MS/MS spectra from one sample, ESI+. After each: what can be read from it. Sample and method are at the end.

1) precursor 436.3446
(81.070 36%) = C6H9+|(95.086 40%) = C7H11+|(133.101 26%) = C10H13+|(135.117 24%) = C10H15+|(159.117 26%) = C12H15+|(213.164 26%) = C16H21+|(365.285 44%) = C26H37O+|(383.295 100%) = C26H39O2+|(401.305 54%) = C26H41O3+|(419.317 33%) = C26H43O4+
Which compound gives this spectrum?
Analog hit: 12-Ketolithocholic acid | CC(CCC(=O)O)C1CCC2C3CCC4CC(O)CCC4(C)C3CC(=O)C12C | [M+NH4]+ | delta +28.0313 | +C2H4. Ion C26H46NO4+, neutral C26H42O4. The link is tentative. Retention 4.6 min.

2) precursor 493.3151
(81.070 23%) = C6H9+|(93.070 13%) = C7H9+|(95.086 16%) = C7H11+|(105.070 11%) = C8H9+|(121.101 13%)|(131.086 15%) = C10H11+|(171.117 18%) = C13H15+|(217.123 20%) = C14H17O2+|(475.307 11%) = C28H43O6+|(493.314 100%) = precursor
What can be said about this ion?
Tentative composition C28H45O7+. (p = 0.78). Retention 4.6 min.

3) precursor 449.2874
(81.070 46%) = C6H9+|(93.070 20%) = C7H9+|(95.086 18%) = C7H11+|(99.081 20%) = C6H11O+|(133.065 100%) = C9H9O+|(133.101 20%) = C10H13+|(134.069 18%)|(183.042 19%)|(297.133 28%) = C15H21O6+|(449.289 58%) = precursor
What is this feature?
Composition C26H41O6+; not identified further. (p = 1.00). Retention 4.6 min.

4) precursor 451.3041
(69.070 35%) = C5H9+|(81.070 100%) = C6H9+|(95.086 52%) = C7H11+|(99.081 59%) = C6H11O+|(119.086 34%) = C9H11+|(121.102 31%)|(135.117 42%) = C10H15+|(147.117 31%) = C11H15+|(411.251 70%)|(451.302 47%) = precursor
Best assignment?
Composition C26H43O6+; not identified further. (p = 0.95). Retention 4.8 min.

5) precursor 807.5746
(81.070 1%)|(86.097 2%)|(180.102 2%)|(184.073 6%)|(413.266 23%) = C24H38NaO4+|(414.270 32%)|(415.282 100%) = C24H40NaO4+|(416.282 10%)|(433.292 4%) = C24H42NaO5+|(459.707 1%)
What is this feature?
Composition C48H80NaO8+; not identified further. Class: Steroids and steroid derivatives. (p = 1.00). Retention 5.0 min.

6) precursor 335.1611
(67.055 3%) = C5H7+|(69.070 2%) = C5H9+|(71.086 2%) = C5H11+|(81.070 5%) = C6H9+|(95.086 6%) = C7H11+|(109.101 3%) = C8H13+|(151.076 38%) = C9H11O2+|(161.133 2%) = C12H17+|(317.212 4%)|(335.161 100%) = precursor
Annotation?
Composition C20H24NaO3+; not identified further. Another ion of the same compound would help confirm this. (p = 0.96). Retention 5.0 min.

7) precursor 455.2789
(57.070 19%) = C4H9+|(71.086 16%) = C5H11+|(81.070 13%) = C6H9+|(83.086 13%) = C6H11+|(95.086 15%) = C7H11+|(98.984 42%) = H4O4P+|(155.010 100%) = C3H8O5P+|(173.021 14%) = C3H10O6P+|(313.273 66%) = C19H37O3+|(314.277 29%)
Identity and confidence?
Ion C21H44O8P+, likely [M+H]+ of C21H43O8P; structure open. Class: Glycerophospholipids. (p = 0.91). Retention 5.0 min.

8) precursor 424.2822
(69.070 4%) = C5H9+|(83.086 3%) = C6H11+|(84.081 11%) = C5H10N+|(155.011 9%) = C3H8O5P+|(252.269 100%) = C17H34N+|(253.272 7%)|(270.279 47%) = C17H36NO+|(350.246 6%) = C17H37NO4P+|(406.272 20%) = C20H41NO5P+|(424.283 24%) = precursor
Annotation?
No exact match. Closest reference: LPE O-16:1 ([M+H]+ 438.2979), shifted by -14.0157 (-CH2). Likely C20H42NO6P, observed as [M+H]+. Probably one CH2 fewer (demethylated form or lower homolog); the site is not known. Retention 5.1 min.

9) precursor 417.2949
(81.070 25%) = C6H9+|(95.086 15%) = C7H11+|(106.050 56%) = C3H8NO3+|(116.034 14%) = C4H6NO3+|(119.086 28%) = C9H11+|(145.061 100%) = C5H9N2O3+|(237.221 25%) = C16H29O+|(312.253 27%) = C18H34NO3+|(358.310 19%)|(399.286 24%) = C21H39N2O5+
What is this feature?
Ion C21H41N2O6+, likely [M+H]+ of C21H40N2O6; structure open. Class: Carboxylic acids and derivatives. (p = 0.95). Retention 5.1 min.
Structure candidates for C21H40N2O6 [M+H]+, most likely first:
- CCCCCCCCCCCCCC(O)CC(=O)NCC(=O)NC(CO)C(=O)O (in silico): 15%
- CC(C)CCCCCCCCCCC(O)CC(=O)NCC(=O)NC(CO)C(=O)O (in silico): 6%
- not listed: 79%

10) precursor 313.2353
(57.070 46%) = C4H9+|(71.086 35%) = C5H11+|(81.070 19%) = C6H9+|(83.086 17%) = C6H11+|(85.101 22%) = C6H13+|(95.086 29%) = C7H11+|(109.101 18%) = C8H13+|(277.216 16%)|(295.226 22%) = C16H32NaO3+|(313.235 100%) = precursor
Best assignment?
Ion C16H34NaO4+, likely [M+Na]+ of C16H34O4; structure open. Class: Organooxygen compounds. Another ion of the same compound would help confirm this. (p = 0.91). Retention 5.1 min.

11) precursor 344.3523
(57.070 5%) = C4H9+|(71.086 9%) = C5H11+|(74.060 100%) = C3H8NO+|(81.070 4%) = C6H9+|(85.101 4%) = C6H13+|(89.060 6%)|(95.086 5%) = C7H11+|(202.084 4%)|(284.294 14%) = C18H38NO+|(344.354 44%) = precursor
What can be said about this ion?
Ion C21H46NO2+, likely [M+H]+ of C21H45NO2; structure open. (p = 0.94). Retention 5.2 min.
Structure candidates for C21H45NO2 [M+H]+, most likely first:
- 1-amino-3-octadecoxypropan-2-ol, CCCCCCCCCCCCCCCCCCOCC(O)CN: 10%
- 2-amino-3-octadecoxypropan-1-ol, CCCCCCCCCCCCCCCCCCOCC(N)CO: 4%
- not listed: 86%

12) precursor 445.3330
(67.055 33%) = C5H7+|(69.070 44%) = C5H9+|(81.070 58%) = C6H9+|(95.086 53%) = C7H11+|(107.086 34%) = C8H11+|(109.101 38%) = C8H13+|(121.101 32%)|(133.101 30%) = C10H13+|(165.091 36%) = C10H13O2+|(445.336 100%) = precursor
Annotation?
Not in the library, but it fragments like Ergosterol peroxide (CC(C)C(C)C=CC(C)C1CCC2C1(C)CCC1C23C=CC2(CC(O)CCC12C)OO3) offset by +15.9949 = +O. Likely C28H44O4, observed as [M+H]+. Treat the relationship as a lead only. Retention 5.2 min.

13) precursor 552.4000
(60.081 4%) = C3H10N+|(81.070 8%) = C6H9+|(86.097 16%) = C5H12N+|(93.070 4%) = C7H9+|(95.086 9%) = C7H11+|(104.107 82%) = C5H14NO+|(107.086 4%)|(125.000 6%) = C2H6O4P+|(184.073 100%) = C5H15NO4P+|(552.402 13%) = precursor
Annotation?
Fragments are those of a lysophosphatidylcholine. Mass fits LPC 20:0, C28H58NO7P, as [M+H]+. Retention 5.2 min.

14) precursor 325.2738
(69.070 50%) = C5H9+|(81.070 66%) = C6H9+|(83.086 52%) = C6H11+|(95.086 100%) = C7H11+|(97.101 54%) = C7H13+|(109.101 74%) = C8H13+|(121.101 27%)|(123.117 42%) = C9H15+|(289.252 49%) = C20H33O+|(307.263 77%) = C20H35O2+
What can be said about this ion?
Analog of FA 18:2; mass difference +44.0262, +C2H4O. Likely C20H36O3, observed as [M+H]+. Treat the relationship as a lead only. Retention 5.3 min.

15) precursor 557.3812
(57.070 6%) = C4H9+|(59.050 8%) = C3H7O+|(73.029 11%) = C3H5O2+|(81.070 7%) = C6H9+|(85.101 5%) = C6H13+|(87.044 23%) = C4H7O2+|(89.060 7%)|(95.085 6%) = C7H11+|(539.369 8%) = C32H52NaO5+|(557.382 100%) = precursor
Best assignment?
Ion C32H54NaO6+, likely [M+Na]+ of C32H54O6; structure open. (p = 0.94). Retention 5.3 min.

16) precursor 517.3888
(67.055 52%) = C5H7+|(69.070 99%) = C5H9+|(81.070 100%) = C6H9+|(93.070 64%) = C7H9+|(95.086 95%) = C7H11+|(107.086 58%) = C8H11+|(109.101 47%) = C8H13+|(119.086 52%) = C9H11+|(121.101 52%)|(133.101 46%) = C10H13+
Which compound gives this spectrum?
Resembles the [M+H-H2O]+ spectrum of Panaxatriol (CC1(C)CCCC(C)(C2CCC3(C)C2C(O)CC2C4(C)CCC(O)C(C)(C)C4C(O)CC23C)O1, m/z 459.3833); the precursor differs by +C2H2O2. That gives C32H53O5+. Treat the relationship as a lead only. Retention 5.3 min.

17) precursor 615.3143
(87.044 5%) = C4H7O2+|(148.073 25%) = C7H11NNaO+|(184.073 3%)|(202.084 100%) = C10H13NNaO2+|(203.087 4%)|(311.136 11%)|(315.167 87%)|(316.171 6%)|(327.168 30%)|(615.310 5%) = precursor
Annotation?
Ion C33H44N4NaO6+, likely [M+Na]+ of C33H44N4O6; structure open. (p = 0.97). Retention 5.3 min.
Structure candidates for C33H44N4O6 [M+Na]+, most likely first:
- C=CC1=C(C)C(Cc2[nH]c(CC3=C(CCC(=O)O)C(C)C(=CC4NC(=O)C(C)C4CC)N3)c(CCC(=O)O)c2C)NC1=O: 14%
- not listed: 86%

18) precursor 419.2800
(81.070 26%) = C6H9+|(95.086 32%) = C7H11+|(107.086 18%) = C8H11+|(109.101 23%) = C8H13+|(121.101 16%)|(151.076 24%) = C9H11O2+|(167.070 100%) = C9H11O3+|(189.091 21%) = C12H13O2+|(383.256 19%)|(401.268 63%) = C25H37O4+
Which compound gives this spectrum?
Composition C25H39O5+; not identified further. (p = 0.99). Retention 5.5 min.

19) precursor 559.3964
(81.070 1%) = C6H9+|(95.086 1%) = C7H11+|(119.086 2%) = C9H11+|(179.068 1%) = C8H12NaO3+|(263.162 2%) = C14H24NaO3+|(335.219 1%) = C18H32NaO4+|(336.224 2%)|(541.386 12%) = C32H54NaO5+|(542.391 1%)|(559.397 100%) = precursor
Identity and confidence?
Ion C32H56NaO6+, likely [M+Na]+ of C32H56O6; structure open. (p = 0.93). Retention 5.5 min.

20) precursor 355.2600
(81.070 56%) = C6H9+|(95.086 44%) = C7H11+|(107.086 51%) = C8H11+|(109.101 33%) = C8H13+|(145.101 46%) = C11H13+|(147.117 39%) = C11H15+|(159.117 37%) = C12H15+|(215.180 63%)|(309.257 100%) = C16H38O3P+|(337.253 39%)
Which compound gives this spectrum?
Composition C17H40O5P+; not identified further. Possibly formed in the source. (p = 0.94). Retention 5.5 min.

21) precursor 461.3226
(81.070 22%) = C6H9+|(95.086 19%) = C7H11+|(119.086 18%) = C9H11+|(145.101 60%) = C11H13+|(149.133 24%) = C11H17+|(165.091 23%)|(309.257 100%) = C23H33+|(337.253 32%)|(355.264 69%) = C24H35O2+|(461.323 78%) = precursor
Best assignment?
C28H44O5, [M+H]+: CC(CCC(=O)OCC=CCO)C1CCC2C3CCC4CC(O)CCC4(C)C3CC(=O)C12C or an isomer (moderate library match). Retention 5.5 min.

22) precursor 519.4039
(67.055 45%) = C5H7+|(69.070 89%) = C5H9+|(81.070 95%) = C6H9+|(93.070 56%) = C7H9+|(95.086 67%) = C7H11+|(121.101 60%)|(123.117 50%) = C9H15+|(139.112 55%) = C9H15O+|(147.117 100%) = C11H15+|(165.128 48%) = C11H17O+
Which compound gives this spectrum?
Tentative composition C32H55O5+. (p = 0.74). Retention 5.5 min.

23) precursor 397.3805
(81.070 9%) = C6H9+|(83.086 7%) = C6H11+|(86.097 74%) = C5H12N+|(95.086 10%) = C7H11+|(109.101 10%) = C8H13+|(142.123 46%) = C8H16NO+|(159.149 100%) = C8H19N2O+|(324.326 13%) = C21H42NO+|(341.353 14%) = C21H45N2O+|(397.382 42%) = precursor
What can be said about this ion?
Composition C24H49N2O2+; not identified further. Possibly formed in the source. (p = 0.99). Retention 5.6 min.

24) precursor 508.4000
(67.055 66%) = C5H7+|(69.070 65%) = C5H9+|(81.070 100%) = C6H9+|(85.029 69%)|(93.070 61%) = C7H9+|(95.086 87%) = C7H11+|(109.101 52%) = C8H13+|(121.101 49%)|(135.117 40%) = C10H15+|(473.363 51%) = C30H49O4+
What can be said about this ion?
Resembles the [M+NH4]+ spectrum of alisol A 24-acetate (CC(=O)OC(C(O)CC(C)C1=C2CC(O)C3C4(C)CCC(=O)C(C)(C)C4CCC3(C)C2(C)CC1)C(C)(C)O, m/z 550.4102); the precursor differs by -C2H2O. Ion C30H54NO5+, neutral C30H50O5. The formula is firmer than the structure. Retention 5.6 min.

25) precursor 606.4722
(67.055 67%) = C5H7+|(69.070 19%) = C5H9+|(81.070 97%) = C6H9+|(83.086 18%) = C6H11+|(95.086 100%) = C7H11+|(107.086 18%) = C8H11+|(109.101 42%) = C8H13+|(123.117 27%) = C9H15+|(137.133 21%) = C10H17+|(279.232 50%) = C18H31O2+
Best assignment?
Tentative composition C36H64NO6+. Another ion of the same compound would help confirm this. (p = 0.56). Retention 5.7 min.

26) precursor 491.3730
(67.055 67%) = C5H7+|(69.070 49%) = C5H9+|(81.070 99%) = C6H9+|(93.070 60%) = C7H9+|(95.086 100%) = C7H11+|(101.060 66%) = C5H9O2+|(109.101 60%) = C8H13+|(111.044 50%) = C6H7O2+|(121.101 54%)|(473.361 56%) = C30H49O4+
Identity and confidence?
Tentative composition C30H51O5+. Another ion of the same compound would help confirm this. (p = 0.81). Retention 5.7 min.

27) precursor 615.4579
(59.050 11%) = C3H7O+|(81.070 7%) = C6H9+|(87.044 36%) = C4H7O2+|(95.086 8%) = C7H11+|(207.135 5%) = C11H20NaO2+|(235.131 14%) = C12H20NaO3+|(319.225 6%) = C18H32NaO3+|(336.227 5%)|(597.447 7%) = C36H62NaO5+|(615.460 100%) = precursor
Which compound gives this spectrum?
Ion C36H64NaO6+, likely [M+Na]+ of C36H64O6; structure open. (p = 0.95). Retention 5.7 min.

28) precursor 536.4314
(67.055 58%) = C5H7+|(81.070 96%) = C6H9+|(95.086 100%) = C7H11+|(101.060 41%) = C5H9O2+|(107.086 34%) = C8H11+|(109.101 52%) = C8H13+|(111.044 37%) = C6H7O2+|(279.232 34%) = C18H31O2+|(282.278 47%) = C18H36NO+|(501.394 37%) = C32H53O4+
Identity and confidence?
Tentative composition C32H58NO5+. Another ion of the same compound would help confirm this. (p = 0.78). Retention 5.8 min.

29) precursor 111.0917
(68.050 12%) = C4H6N+|(69.045 20%) = C3H5N2+|(70.029 4%)|(70.065 23%) = C4H8N+|(71.061 5%) = C3H7N2+|(83.060 6%) = C4H7N2+|(87.004 10%)|(88.004 9%)|(97.010 6%)|(111.092 100%) = precursor
Best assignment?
Composition C6H11N2+; not identified further. (p = 1.00). Retention 5.9 min.

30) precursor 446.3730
(69.070 9%) = C5H9+|(81.070 6%) = C6H9+|(97.101 6%) = C7H13+|(164.083 31%) = C10H12O2+•|(165.091 100%) = C10H13O2+|(166.094 8%)|(205.123 12%) = C13H17O2+|(428.365 55%) = C27H46N3O+|(429.370 6%)|(446.371 25%) = precursor
What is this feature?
Level 4: C27H47N3O2 | [M+H]+. Retention 6.0 min.

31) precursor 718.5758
(57.070 6%) = C4H9+|(81.070 8%) = C6H9+|(86.097 12%) = C5H12N+|(95.086 9%) = C7H11+|(107.086 4%) = C8H11+|(109.101 6%) = C8H13+|(119.086 9%) = C9H11+|(184.073 100%) = C5H15NO4P+|(299.258 12%) = C18H35O3+|(313.273 8%) = C19H37O3+
What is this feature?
ether phosphatidylcholine; PC O-32:1; C40H80NO7P; [M+H]+. Only the total of carbons and double bonds is known. Retention 6.0 min.

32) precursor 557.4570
(67.055 18%) = C5H7+|(69.070 18%) = C5H9+|(81.070 28%) = C6H9+|(87.044 38%) = C4H7O2+|(95.086 28%) = C7H11+|(109.101 18%) = C8H13+|(119.086 21%) = C9H11+|(161.133 14%) = C12H17+|(175.148 15%) = C13H19+|(557.457 100%) = precursor
Identity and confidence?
Composition C36H61O4+; not identified further. Class: Fatty Acyls. (p = 1.00). Retention 6.0 min.

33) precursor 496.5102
(57.070 9%) = C4H9+|(69.070 12%) = C5H9+|(83.086 12%) = C6H11+|(95.086 11%) = C7H11+|(212.237 20%) = C14H30N+|(240.269 11%) = C16H34N+|(254.284 100%) = C17H36N+|(272.295 15%) = C17H38NO+|(478.499 41%) = C32H64NO+|(496.510 12%) = precursor
Identity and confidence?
Ion C32H66NO2+, likely [M+H]+ of C32H65NO2; structure open. (p = 0.81). Retention 6.1 min.

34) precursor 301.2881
(81.070 75%) = C6H9+|(95.086 100%) = C7H11+|(109.101 63%) = C8H13+|(121.101 27%)|(123.117 36%) = C9H15+|(135.117 57%) = C10H15+|(149.133 49%) = C11H17+|(163.148 29%) = C12H19+|(177.164 31%) = C13H21+|(301.288 40%) = precursor
Annotation?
Composition C22H37+; not identified further. (p = 1.00). Retention 6.1 min.

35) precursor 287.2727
(81.070 89%) = C6H9+|(95.086 100%) = C7H11+|(109.101 69%) = C8H13+|(121.101 42%)|(123.117 62%) = C9H15+|(135.117 61%) = C10H15+|(149.133 61%) = C11H17+|(163.148 64%) = C12H19+|(177.164 53%) = C13H21+|(287.273 60%) = precursor
What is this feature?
Composition C21H35+; not identified further. (p = 1.00). Retention 6.1 min.

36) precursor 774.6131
(59.050 8%) = C3H7O+|(73.065 7%) = C4H9O+|(81.070 11%) = C6H9+|(86.097 12%) = C5H12N+|(95.086 9%) = C7H11+|(131.034 7%) = C5H7O4+|(184.073 100%) = C9H12O4+•|(313.273 24%) = C19H37O3+|(339.290 18%) = C21H39O3+|(577.521 8%) = C37H69O4+
Annotation?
Formula only (level 4): ion C43H84NO10+; adduct uncertain. Retention 6.1 min.

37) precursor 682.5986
(60.045 52%)|(69.070 51%) = C5H9+|(81.070 95%) = C6H9+|(83.086 45%) = C6H11+|(95.086 100%) = C7H11+|(97.101 44%) = C7H13+|(109.101 67%) = C8H13+|(121.101 44%)|(123.117 51%) = C9H15+|(527.485 50%)
Which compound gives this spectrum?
Composition C41H80NO6+; not identified further. (p = 0.95). Retention 6.1 min.

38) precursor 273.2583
(81.070 84%) = C6H9+|(95.086 100%) = C7H11+|(107.086 48%) = C8H11+|(109.101 77%) = C8H13+|(123.117 54%) = C9H15+|(135.117 64%) = C10H15+|(149.133 93%) = C11H17+|(163.148 100%) = C12H19+|(177.163 58%) = C13H21+|(273.258 52%) = precursor
What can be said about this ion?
Composition C20H33+; not identified further. (p = 1.00). Retention 6.1 min.

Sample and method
MS platform: Q Exactive
Study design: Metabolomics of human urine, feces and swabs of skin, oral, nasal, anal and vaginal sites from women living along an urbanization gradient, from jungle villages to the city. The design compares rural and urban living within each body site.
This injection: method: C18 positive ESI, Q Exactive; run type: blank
Project: Amerindians UrbanizationGradient
Keywords: feces, urine, skin, urban
